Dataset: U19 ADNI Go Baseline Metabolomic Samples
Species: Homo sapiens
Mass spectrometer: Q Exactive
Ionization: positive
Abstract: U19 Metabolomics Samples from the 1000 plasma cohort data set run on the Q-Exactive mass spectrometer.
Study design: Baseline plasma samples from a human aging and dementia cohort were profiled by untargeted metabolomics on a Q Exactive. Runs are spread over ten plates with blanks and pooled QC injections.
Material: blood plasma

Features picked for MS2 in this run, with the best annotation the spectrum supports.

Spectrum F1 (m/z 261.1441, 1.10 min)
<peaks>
80.9483 = 0.064
84.0448 = 0.330 C4H6NO+
86.0603 = 0.034 C4H8NO+
86.0968 = 1.000 C5H12N+
87.1001 = 0.056
130.0498 = 0.157 C5H8NO3+
130.0833 = 0.031
132.1018 = 0.667 C6H14NO2+
133.1054 = 0.051
164.9200 = 0.083
198.1123 = 0.097 C10H16NO3+
243.1329 = 0.031 C11H19N2O4+
244.1178 = 0.105 C11H18NO5+
261.1439 = 0.163 C11H21N2O5+ precursor
</peaks>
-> C11H20N2O5, seen as [M+H]+. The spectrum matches gamma-Glutamylleucine, CC(C)CC(NC(=O)CCC(N)C(=O)O)C(=O)O (MSI level 2). Isomers are not excluded. Class: Carboxylic acids and derivatives.

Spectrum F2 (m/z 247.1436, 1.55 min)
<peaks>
60.0814 = 0.564 C3H10N+ protonated trimethylamine
118.0652 = 0.036 C8H8N+ from *c1c[nH]c2ccccc12
124.0868 = 0.060
144.0805 = 0.077 C10H10N+
146.0597 = 0.450 C9H8NO+
147.0630 = 0.052
188.0702 = 1.000 C11H10NO2+
189.0735 = 0.134
224.9265 = 0.037
247.1436 = 0.041 C14H19N2O2+ precursor
</peaks>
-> Level 2: Hypaphorine | C14H18N2O2 | [M+H]+ | C[N+](C)(C)C(Cc1c[nH]c2ccccc12)C(=O)[O-]. (Carboxylic acids and derivatives)

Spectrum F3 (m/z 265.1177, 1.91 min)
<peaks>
83.0607 = 0.047 C4H7N2+
84.0447 = 0.200 C4H6NO+
91.0545 = 0.147 C7H7+ benzyl/tropylium
101.0711 = 0.030 C4H9N2O+
129.0657 = 0.145 C5H9N2O2+
130.0497 = 1.000 C5H8NO3+ from *C(CCC(N)=O)C(=O)O
131.0530 = 0.071
136.0754 = 0.173 C8H10NO+ from *NC(=O)Cc1ccccc1
147.0760 = 0.117 C5H11N2O3+ from *NC(CCC(N)=O)C(=O)O
</peaks>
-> Phenylacetylglutamine, C13H16N2O4, [M+H]+, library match (level 2). SMILES NC(=O)CCC(NC(=O)Cc1ccccc1)C(=O)O Regioisomers cannot be ruled out by MS2. Compound class: Organic acids and derivatives / Carboxylic acids and derivatives.

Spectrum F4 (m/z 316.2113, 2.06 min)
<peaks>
62.0607 = 0.055 C2H8NO+
81.0704 = 0.066 C6H9+
84.0812 = 0.033
102.0916 = 1.000 C5H12NO+
103.0949 = 0.051
115.0390 = 0.036
123.1168 = 0.218 C9H15+
316.2112 = 0.357 C16H30NO5+ precursor
</peaks>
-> Ion C16H30NO5+, likely [M+H]+ of C16H29NO5; structure open. Class: Fatty Acyls.
Chance of each structure for C16H29NO5 [M+H]+: COC(=O)CCC(=O)OCCN1C(C)(C)CC(O)CC1(C)C: 0.11; CC1(C)CC(OC(=O)CCCC(=O)O)CC(C)(C)N1CCO (in silico): 0.03; COC(=O)CCC(=O)OC1CC(C)(C)N(CCO)C(C)(C)C1 (in silico): 0.03; other: 0.83

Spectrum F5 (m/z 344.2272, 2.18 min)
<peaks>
80.9482 = 0.060
82.9453 = 0.035
89.0600 = 1.000 C4H9O2+ from *CCOCCO
90.8953 = 0.031
90.9769 = 0.060
100.0348 = 0.032
133.0857 = 0.754 C6H13O3+ from *CCOCCOCCO
134.0890 = 0.056
149.9464 = 0.030
177.1120 = 0.110 C8H17O4+ from *CCOCCOCCOCCO
277.9129 = 0.032
327.2007 = 0.203 C14H31O8+
328.2052 = 0.034
</peaks>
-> heptaethylene glycol, OCCOCCOCCOCCOCCOCCOCCO; C14H30O8, [M+NH4]+. No standard was run. Class: Organooxygen compounds.
Chance of each structure for C14H30O8 [M+NH4]+: heptaethylene glycol, OCCOCCOCCOCCOCCOCCOCCO: 0.94; other: 0.06

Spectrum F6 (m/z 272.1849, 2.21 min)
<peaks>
58.0658 = 0.998 C3H8N+
62.9823 = 0.036
81.0703 = 0.099 C6H9+
84.0812 = 0.060 C5H10N+
90.9769 = 0.074
115.0390 = 0.041 C5H7O3+
123.1168 = 0.308 C9H15+
140.1431 = 0.133 C9H18N+
153.0284 = 0.079
168.8670 = 0.032
205.0363 = 0.036
232.9849 = 0.445
272.1849 = 1.000 C14H26NO4+ precursor
</peaks>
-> Ion C14H26NO4+, likely [M+H]+ of C14H25NO4; structure open.
Chance of each structure for C14H25NO4 [M+H]+: CC1(C)CC(OC(=O)CCCC(=O)O)CC(C)(C)N1: 0.40; COC(=O)CCC(=O)OC1CC(C)(C)NC(C)(C)C1: 0.32; CC(CC(=O)OC1CC(C)(C)NC(C)(C)C1)C(=O)O: 0.08; other: 0.20

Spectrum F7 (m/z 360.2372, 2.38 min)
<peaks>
62.0606 = 0.048 C2H8NO+
81.0704 = 0.039
84.0812 = 0.062 C5H10N+
102.0916 = 0.248 C5H12NO+
106.0864 = 0.110 C4H12NO2+
115.0389 = 0.045 C5H7O3+
123.1167 = 0.243 C9H15+
146.1173 = 1.000 C7H16NO2+
147.1206 = 0.100
153.9520 = 0.041
159.0650 = 0.114 C7H11O4+
163.0753 = 0.038
172.1330 = 0.043 C9H18NO2+
260.1484 = 0.046 C12H22NO5+
278.8970 = 0.043
297.8876 = 0.038
354.0378 = 0.039
360.2372 = 0.508 C18H34NO6+ precursor
</peaks>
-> Ion C18H34NO6+, likely [M+H]+ of C18H33NO6; structure open.
Chance of each structure for C18H33NO6 [M+H]+: COC(=O)CCC(=O)OC1CC(C)(C)N(OCC(C)(C)O)C(C)(C)C1: 0.04; CC(C)(O)CON1C(C)(C)CC(OC(=O)CCCC(=O)O)CC1(C)C: 0.03; CC1(C)CC(O)CC(C)(C)N1CCOCCOC(=O)CCCC(=O)O (in silico): 0.03; other: 0.90

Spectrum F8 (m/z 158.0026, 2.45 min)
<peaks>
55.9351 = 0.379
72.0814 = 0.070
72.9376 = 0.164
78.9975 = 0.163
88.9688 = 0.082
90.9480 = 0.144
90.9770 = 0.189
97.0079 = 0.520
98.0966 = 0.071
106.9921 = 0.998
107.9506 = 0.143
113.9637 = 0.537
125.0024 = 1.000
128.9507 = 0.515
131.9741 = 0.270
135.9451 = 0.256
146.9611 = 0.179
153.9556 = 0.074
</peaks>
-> Not annotated.

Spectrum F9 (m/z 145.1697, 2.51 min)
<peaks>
62.9298 = 0.040
67.0548 = 0.038
71.0496 = 0.057
72.0813 = 0.098 C4H10N+
81.0339 = 0.061
84.9601 = 0.196
100.0761 = 0.046
100.1123 = 1.000 C6H14N+
101.1157 = 0.077
103.9557 = 0.069
105.9537 = 0.042
111.0440 = 0.040
121.9661 = 0.304
122.0191 = 0.201
123.9643 = 0.103
127.1120 = 0.064
128.0193 = 0.068
128.0702 = 0.036
</peaks>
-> Ion C8H21N2+, likely [M+H]+ of C8H20N2; structure open. Class: Organonitrogen compounds.
Chance of each structure for C8H20N2 [M+H]+: N,N'-diethylbutane-1,4-diamine, CCNCCCCNCC: 0.27; other: 0.73

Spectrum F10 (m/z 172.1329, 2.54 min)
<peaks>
67.0548 = 0.361 C5H7+
72.0813 = 0.061
86.0968 = 0.055
95.0858 = 0.095 C7H11+
100.1123 = 1.000
101.1156 = 0.091
107.9505 = 0.103
109.1013 = 0.875 C8H13+
110.1046 = 0.070
119.0856 = 0.059 C9H11+
128.1433 = 0.224
130.9663 = 0.316
137.0958 = 0.062 C9H13O+
142.1463 = 0.154
148.9767 = 0.353
149.9401 = 0.096
154.1224 = 0.055 C9H16NO+
155.1064 = 0.172 C9H15O2+
</peaks>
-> Composition C9H18NO2+; not identified further.

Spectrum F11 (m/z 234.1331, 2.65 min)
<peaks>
83.0495 = 0.048 C5H7O+
89.0600 = 0.044 C4H9O2+
101.0600 = 0.033
111.0441 = 0.270 C6H7O2+
129.0545 = 0.068 C6H9O3+
155.0699 = 0.377 C8H11O3+
156.0732 = 0.038
173.0805 = 0.538 C8H13O4+
174.0837 = 0.047
199.0960 = 0.084 C10H15O4+
217.1066 = 1.000 C10H17O5+
218.1100 = 0.140
</peaks>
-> Composition C10H20NO5+; not identified further.

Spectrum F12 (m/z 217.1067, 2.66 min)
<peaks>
55.0549 = 0.082 C4H7+
80.9483 = 0.056
83.0495 = 0.174 C5H7O+
85.0652 = 0.041 C5H9O+
89.0600 = 0.107 C4H9O2+
101.0599 = 0.158 C5H9O2+
111.0441 = 0.657 C6H7O2+
112.0475 = 0.040
127.0752 = 0.046 C7H11O2+
129.0544 = 0.219 C6H9O3+
155.0699 = 1.000 C8H11O3+
156.0732 = 0.099
173.0805 = 0.865 C8H13O4+
174.0837 = 0.083
199.0961 = 0.096 C10H15O4+
217.1066 = 0.616 C10H17O5+ precursor
</peaks>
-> Composition C10H17O5+; not identified further.

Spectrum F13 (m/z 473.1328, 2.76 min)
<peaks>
85.0288 = 0.097 C4H5O2+
92.0498 = 0.098 C6H6N+
93.0576 = 0.072
108.0445 = 0.750 C6H6NO+
109.0477 = 0.066
124.0392 = 0.179 C6H6NO2+
134.0598 = 0.130 C8H8NO+
145.0491 = 0.064 C6H9O4+
156.0110 = 0.230 C6H6NO2S+
156.0765 = 1.000 C6H10N3O2+
157.0796 = 0.065
218.0225 = 0.146 C6H8N3O4S+
252.0859 = 0.072 C12H14NO5+
254.1019 = 0.130 C12H16NO5+
311.0800 = 0.623 C12H15N4O4S+
318.0638 = 0.126 C12H16NO7S+
353.0905 = 0.350
473.1326 = 0.478 C18H25N4O9S+ precursor
</peaks>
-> Ion C18H25N4O9S+, likely [M+H]+ of C18H24N4O9S; structure open. Class: Benzene and substituted derivatives.
Chance of each structure for C18H24N4O9S [M+H]+: COc1cc(NS(=O)(=O)c2ccc(NC3OC(CO)C(O)C(O)C3O)cc2)nc(OC)n1 (in silico): 0.18; other: 0.82

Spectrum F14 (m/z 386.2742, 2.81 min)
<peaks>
59.0499 = 0.241 C3H7O+
72.0107 = 0.055
89.0600 = 1.000 C4H9O2+
103.0757 = 0.246 C5H11O2+
104.0463 = 0.058
124.0902 = 0.060
128.8725 = 0.069
133.0857 = 0.403 C6H13O3+
147.1015 = 0.176 C7H15O3+
191.1273 = 0.064 C9H19O4+
218.9197 = 0.072
343.7814 = 0.059
348.3025 = 0.062
369.2478 = 0.124 C17H37O8+
375.1648 = 0.073
</peaks>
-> Ion C17H40NO8+, likely [M+NH4]+ of C17H36O8; structure open. Class: Organooxygen compounds.

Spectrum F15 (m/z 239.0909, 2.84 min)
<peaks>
165.0542 = 0.050 C9H9O3+
179.0698 = 0.977 C10H11O3+
180.0731 = 0.133
193.0855 = 1.000 C11H13O3+
194.0888 = 0.141
221.0803 = 0.127 C12H13O4+
239.0907 = 0.380 C12H15O5+ precursor
</peaks>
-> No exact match. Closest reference: 3-hydroxy-4,6-nonadienoic acid, CCC=CC=CC(O)CC(=O)O ([M+H-H2O]+ 153.0910), shifted by +86.0004 (+C3H2O3). That gives C12H15O5+. The formula is firmer than the structure.

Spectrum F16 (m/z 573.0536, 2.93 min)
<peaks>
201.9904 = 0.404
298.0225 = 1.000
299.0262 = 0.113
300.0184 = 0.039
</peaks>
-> No annotation.

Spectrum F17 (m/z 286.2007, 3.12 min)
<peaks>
60.0814 = 0.110 C3H10N+
85.0288 = 1.000 C4H5O2+
86.0322 = 0.049
97.1014 = 0.055 C7H13+
227.1273 = 0.111 C12H19O4+
286.2006 = 0.440 C15H28NO4+ precursor
</peaks>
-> Composition C15H28NO4+; not identified further. Class: Fatty Acyls.

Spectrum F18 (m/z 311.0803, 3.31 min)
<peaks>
82.9454 = 0.036
85.0288 = 0.198
90.9771 = 0.085
92.0498 = 0.218 C6H6N+
106.9510 = 0.045
108.0445 = 0.479 C6H6NO+
127.0504 = 0.049 C5H7N2O2+
154.0608 = 0.042 C6H8N3O2+
155.0685 = 0.054
156.0110 = 0.666 C6H6NO2S+
156.0765 = 0.874 C6H10N3O2+
157.0145 = 0.045
157.0798 = 0.048
218.0227 = 0.119 C6H8N3O4S+
230.0793 = 0.037
245.1023 = 0.219 C12H13N4O2+
250.1774 = 0.091
311.0801 = 1.000 C12H15N4O4S+ precursor
</peaks>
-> C12H14N4O4S, seen as [M+H]+. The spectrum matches Sulfadimethoxine, COc1cc(NS(=O)(=O)c2ccc(N)cc2)nc(OC)n1 (MSI level 2). The isomer Sulfadoxine (COc1ncnc(NS(=O)(=O)c2ccc(N)cc2)c1OC) fits about as well. Belongs to Benzenoids > Benzene and substituted derivatives.

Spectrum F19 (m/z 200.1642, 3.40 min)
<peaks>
67.0548 = 0.374 C5H7+
69.0704 = 0.197 C5H9+
71.0497 = 0.231 C4H7O+
81.0703 = 1.000 C6H9+
85.0652 = 0.529 C5H9O+
95.0858 = 0.839 C7H11+
105.0700 = 0.118 C8H9+
119.0856 = 0.133 C9H11+
121.1011 = 0.103 C9H13+
123.1168 = 0.112 C9H15+
128.1433 = 0.374
128.9506 = 0.292
131.9741 = 0.300
146.9611 = 0.106
147.1165 = 0.550 C11H15+
159.9686 = 0.104
165.1271 = 0.343 C11H17O+
183.1376 = 0.133 C11H19O2+
</peaks>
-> Composition C11H22NO2+; not identified further.

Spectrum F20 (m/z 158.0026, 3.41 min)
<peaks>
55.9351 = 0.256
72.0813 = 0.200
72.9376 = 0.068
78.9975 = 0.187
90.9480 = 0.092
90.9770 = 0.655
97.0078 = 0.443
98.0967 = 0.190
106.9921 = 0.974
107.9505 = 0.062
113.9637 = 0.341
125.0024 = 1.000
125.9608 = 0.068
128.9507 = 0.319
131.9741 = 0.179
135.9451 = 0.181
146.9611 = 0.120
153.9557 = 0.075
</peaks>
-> Not annotated.

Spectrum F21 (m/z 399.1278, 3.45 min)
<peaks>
71.0861 = 0.081 C5H11+
80.9483 = 0.127
82.9453 = 0.055
90.9770 = 0.062
101.0597 = 0.047 C5H9O2+
111.0440 = 0.035
128.9534 = 0.188
129.0545 = 0.046 C6H9O3+
131.0701 = 0.034
141.0180 = 0.113 C6H5O4+
181.0855 = 1.000 C10H13O3+
182.0887 = 0.078
219.1010 = 0.039
223.0959 = 0.186 C12H15O4+
339.1070 = 0.063 C16H19O8+
381.1171 = 0.064 C18H21O9+
382.0376 = 0.034
382.2762 = 0.038
</peaks>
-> Composition C18H23O10+; not identified further.

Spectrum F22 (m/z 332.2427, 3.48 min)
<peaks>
60.0814 = 0.119 C3H10N+
76.0099 = 0.052
80.9482 = 0.106
82.9453 = 0.095
85.0288 = 1.000 C4H5O2+
86.0322 = 0.055
90.9770 = 0.058
118.8535 = 0.044
128.9534 = 0.612
135.1166 = 0.050 C10H15+
145.0493 = 0.090 C6H9O4+
145.9255 = 0.053
149.0595 = 0.199 C9H9O2+
153.1275 = 0.058 C10H17O+
189.8777 = 0.046
197.0680 = 0.050
255.1581 = 0.090 C14H23O4+
332.2425 = 0.487 C17H34NO5+ precursor
</peaks>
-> [M+H]+ of CAR 10:0;O, C17H33NO5 (rule-based lipid annotation).

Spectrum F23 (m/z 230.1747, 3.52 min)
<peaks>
69.0705 = 0.070 C5H9+
81.0703 = 0.053 C6H9+
83.0859 = 0.089 C6H11+
93.0702 = 0.071 C7H9+
97.0651 = 0.040 C6H9O+
107.0857 = 0.062 C8H11+
109.1013 = 0.037
111.0805 = 0.045 C7H11O+
121.1012 = 0.043 C9H13+
149.1322 = 0.233 C11H17+
166.1587 = 0.323 C11H20N+
167.1427 = 0.133 C11H19O+
177.1269 = 0.045 C12H17O+
184.1695 = 0.047 C11H22NO+
194.1533 = 0.127 C12H20NO+
195.1374 = 0.101 C12H19O2+
212.1640 = 1.000 C12H22NO2+
213.1674 = 0.123
</peaks>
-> Ion C12H24NO3+, likely [M+H]+ of C12H23NO3; structure open. Class: Fatty Acyls.
Chance of each structure for C12H23NO3 [M+H]+: 12-amino-12-oxododecanoic acid, NC(=O)CCCCCCCCCCC(=O)O (in silico): 0.21; other: 0.79

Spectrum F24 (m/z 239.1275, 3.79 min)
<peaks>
59.0498 = 0.129 C3H7O+
100.1123 = 0.160
105.0337 = 1.000 C7H5O+
106.0370 = 0.068
126.1277 = 0.035
163.0750 = 0.881 C10H11O2+
164.0784 = 0.104
167.1541 = 0.066
</peaks>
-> Ion C13H19O4+, likely [M+H]+ of C13H18O4; structure open. Class: Benzene and substituted derivatives.
Chance of each structure for C13H18O4 [M+H]+: 1-(1-hydroxypropan-2-yloxy)propan-2-yl benzoate, CC(CO)OCC(C)OC(=O)c1ccccc1: 0.05; 3-(3-hydroxypropoxy)propyl benzoate, O=C(OCCCOCCCO)c1ccccc1: 0.04; 1-(2-hydroxypropoxy)propan-2-yl benzoate, CC(O)COCC(C)OC(=O)c1ccccc1: 0.03; other: 0.88

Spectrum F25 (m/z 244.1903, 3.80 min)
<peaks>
55.0549 = 0.034
67.0548 = 0.034
69.0704 = 0.032
81.0703 = 0.103 C6H9+
83.0859 = 0.083 C6H11+
95.0858 = 0.087 C7H11+
97.1014 = 0.056 C7H13+
107.0856 = 0.073 C8H11+
121.1011 = 0.055 C9H13+
163.1477 = 0.164 C12H19+
173.1321 = 0.048 C13H17+
180.1742 = 0.321 C12H22N+
181.1583 = 0.066 C12H21O+
181.1776 = 0.046
198.1848 = 0.057 C12H24NO+
208.1691 = 0.138 C13H22NO+
226.1796 = 1.000 C13H24NO2+
227.1830 = 0.182
</peaks>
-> Ion C13H26NO3+, likely [M+H]+ of C13H25NO3; structure open. Class: Fatty Acyls.
Chance of each structure for C13H25NO3 [M+H]+: 13-amino-13-oxotridecanoic acid, NC(=O)CCCCCCCCCCCC(=O)O (in silico): 0.21; other: 0.79

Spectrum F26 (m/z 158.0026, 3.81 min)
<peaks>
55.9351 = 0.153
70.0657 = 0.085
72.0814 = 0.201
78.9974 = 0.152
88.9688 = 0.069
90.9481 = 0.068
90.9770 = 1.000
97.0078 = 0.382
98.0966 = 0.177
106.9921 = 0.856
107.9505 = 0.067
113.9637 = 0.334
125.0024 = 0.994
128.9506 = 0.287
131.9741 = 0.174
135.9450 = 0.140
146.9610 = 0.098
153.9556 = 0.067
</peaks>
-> No annotation.

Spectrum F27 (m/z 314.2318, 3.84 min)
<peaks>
60.0814 = 0.096 C3H10N+
62.9824 = 0.053
64.9779 = 0.076
69.0380 = 0.041
70.0066 = 0.041
85.0288 = 1.000 C4H5O2+
85.0650 = 0.048 C5H9O+
90.9771 = 0.092
91.8861 = 0.055
94.9855 = 0.045
102.9179 = 0.043
149.0594 = 0.245 C9H9O2+
153.1277 = 0.049 C10H17O+
193.0962 = 0.045
219.0933 = 0.039
221.2769 = 0.044
255.1584 = 0.149 C14H23O4+
314.2318 = 0.481 C17H32NO4+ precursor
</peaks>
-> [M+H]+ of CAR 10:1, C17H31NO4 (rule-based lipid annotation). Double-bond position and branching are not determined.

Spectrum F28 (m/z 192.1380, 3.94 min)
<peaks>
72.0449 = 0.031
100.0759 = 0.060 C5H10NO+
119.0491 = 1.000 C8H7O+
120.0524 = 0.095
128.0191 = 0.050
192.1378 = 0.704 C12H18NO+ precursor
</peaks>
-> Composition C12H18NO+; not identified further. Class: Benzene and substituted derivatives.

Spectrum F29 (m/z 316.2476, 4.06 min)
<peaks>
60.0815 = 0.112 C3H10N+
85.0288 = 1.000 C4H5O2+
86.0322 = 0.061
90.9770 = 0.033
95.0858 = 0.032 C7H11+
144.1017 = 0.043 C7H14NO2+
155.1430 = 0.050 C10H19O+
221.9203 = 0.031
257.1739 = 0.082 C14H25O4+
316.2475 = 0.366 C17H34NO4+ precursor
</peaks>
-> CAR 10:0, C17H33NO4, [M+H]+ (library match). Belongs to acylcarnitine.
